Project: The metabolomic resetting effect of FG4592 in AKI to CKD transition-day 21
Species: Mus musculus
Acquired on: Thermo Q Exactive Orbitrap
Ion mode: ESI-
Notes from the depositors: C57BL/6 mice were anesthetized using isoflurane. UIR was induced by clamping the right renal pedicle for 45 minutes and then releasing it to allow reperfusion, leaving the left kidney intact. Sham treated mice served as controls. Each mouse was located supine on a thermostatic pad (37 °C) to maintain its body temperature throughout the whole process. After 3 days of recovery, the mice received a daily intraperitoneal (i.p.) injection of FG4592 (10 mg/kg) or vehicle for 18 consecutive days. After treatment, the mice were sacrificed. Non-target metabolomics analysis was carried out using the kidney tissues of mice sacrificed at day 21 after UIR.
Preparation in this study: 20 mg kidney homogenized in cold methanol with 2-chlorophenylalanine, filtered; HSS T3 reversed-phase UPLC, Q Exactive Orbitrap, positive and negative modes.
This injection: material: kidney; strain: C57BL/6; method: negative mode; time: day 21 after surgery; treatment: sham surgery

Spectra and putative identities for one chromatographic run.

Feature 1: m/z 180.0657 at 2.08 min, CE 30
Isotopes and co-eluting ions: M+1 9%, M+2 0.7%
big peaks [>50%] at m/z 180.066 [precursor], 163.039 [C9H7O3-].
mid-size peaks [10-50%] at m/z 119.049 [C8H7O-], 72.007 [C2H2NO2-], 93.033 [C6H5O- (*c1ccc(O)cc1)].
small peaks [<10%] at m/z 164.043, 106.041, 136.075 [C8H10NO-], 74.023 [C2H4NO2- glycinate], 120.052.
Identity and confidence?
[M-H]-, C9H11NO3, C(c1ccc(O)cc1)C(N)C(=O)O, Tyrosine [level 2]. Belongs to Organic acids and derivatives > Carboxylic acids and derivatives.

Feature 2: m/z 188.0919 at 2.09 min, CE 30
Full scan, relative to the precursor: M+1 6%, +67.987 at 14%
big peaks [>50%] at m/z 116.070 [C5H10NO2-], 74.023 [C2H4NO2-], 188.092 [precursor].
mid-size peaks [10-50%] at m/z 125.096, 155.045, 58.028 [C2H4NO-], 170.081 [C8H12NO3-], 143.045, 73.028 [C3H5O2-], 146.081 [C6H12NO3-].
Annotation?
Composition C8H14NO4-; not identified further. Likely class: Carboxylic acids and derivatives.

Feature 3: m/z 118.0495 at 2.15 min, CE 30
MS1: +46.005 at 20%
big peaks [>50%] at m/z 74.023 [C2H4NO2-], 72.008 [C2H2NO2-], 73.028 [C3H5O2-].
mid-size peaks [10-50%] at m/z 118.050 [precursor], 99.924, 59.012 [C2H3O2-].
small peaks [<10%] at m/z 100.924, 71.049, 99.007.
Identity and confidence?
Ion C4H8NO3-, likely [M-H]- of C4H9NO3; structure open.
Chance of each structure for C4H9NO3 [M-H]-: 45% threonine, CC(O)C(N)C(=O)O; 15% O-methylserine, COCC(N)C(=O)O; 3% 1-nitrosobutane-2,3-diol, CC(O)C(O)CN=O; 37% something else

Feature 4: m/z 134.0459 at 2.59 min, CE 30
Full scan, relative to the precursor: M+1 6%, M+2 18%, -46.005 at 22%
big peaks [>50%] at m/z 134.046 [precursor], 92.024 [C4H2N3-].
small peaks [<10%] at m/z 107.035 [C4H3N4-], 115.002, 99.924, 71.012.
What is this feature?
Composition C5H4N5-; not identified further.

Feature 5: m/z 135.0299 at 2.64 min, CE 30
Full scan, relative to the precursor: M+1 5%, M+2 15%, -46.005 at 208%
big peaks [>50%] at m/z 135.030 [precursor].
mid-size peaks [10-50%] at m/z 92.024 [C4H2N3-].
small peaks [<10%] at m/z 99.924.
What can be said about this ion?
Composition C5H3N4O-; not identified further.
